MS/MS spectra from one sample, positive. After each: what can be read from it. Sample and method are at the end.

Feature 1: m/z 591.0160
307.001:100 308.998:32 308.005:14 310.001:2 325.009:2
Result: The ion is C20H18Cl2N8NaO4S2+. Class: Benzene and substituted derivatives. Confidence 0.97. Observed at 222 s.

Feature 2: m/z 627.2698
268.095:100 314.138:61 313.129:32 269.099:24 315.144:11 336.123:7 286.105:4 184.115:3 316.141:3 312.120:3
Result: The ion is C36H39N2O8+. Class: Coumarins and derivatives. Confidence 0.99. Observed at 356 s.
Assigned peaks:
268.095 = C16H14NO3+
314.138 = C18H20NO4+
315.144 = C15H23O7+
336.123 = C20H18NO4+

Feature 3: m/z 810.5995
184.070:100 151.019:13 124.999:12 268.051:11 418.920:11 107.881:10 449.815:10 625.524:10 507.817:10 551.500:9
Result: The ion is C44H86NNaO8P+. Class: Glycerophospholipids. Another ion of the same compound would help confirm this. Confidence 0.93. Observed at 396 s.

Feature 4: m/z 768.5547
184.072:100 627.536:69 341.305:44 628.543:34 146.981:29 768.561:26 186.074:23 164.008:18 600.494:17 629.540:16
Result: The ion is C43H79NO8P+. Class: Glycerophospholipids. Confidence 0.99. Observed at 546 s.
Assigned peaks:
341.305 = C21H41O3+
600.494 = C38H66NO4+ (C5H13O4P lost)
627.536 = C41H71O4+ (C2H8NO4P lost)
628.543 = C37H75NO4P+ (C6H4O4 lost)

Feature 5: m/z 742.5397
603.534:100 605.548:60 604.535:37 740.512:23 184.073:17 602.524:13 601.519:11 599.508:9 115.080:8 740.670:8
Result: The ion is C41H77NO8P+. Class: Glycerophospholipids. Confidence 0.92. Observed at 582 s.
Assigned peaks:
601.519 = C39H69O4+ (C2H8NO4P lost)
602.524 = C35H73NO4P+ (C6H4O4 lost)
603.534 = C39H71O4+ (C2H6NO4P lost)
605.548 = C39H73O4+ (C2H4NO4P lost)

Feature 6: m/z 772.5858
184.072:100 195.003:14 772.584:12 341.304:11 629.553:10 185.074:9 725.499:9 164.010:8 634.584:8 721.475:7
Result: The ion is C43H83NO8P+. Class: Glycerophospholipids. Confidence 0.94. Observed at 622 s.
Assigned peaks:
164.010 = C4H7NO4P+
195.003 = C5H8O6P+
341.304 = C21H41O3+
629.553 = C41H73O4+ (C2H10NO4P lost)
772.584 = C43H83NO8P+ precursor

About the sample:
Instrument: maXis
Preparation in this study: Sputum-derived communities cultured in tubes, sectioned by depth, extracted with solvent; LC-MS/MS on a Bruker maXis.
Run type: standard
Title: 3D WinCF Tubes
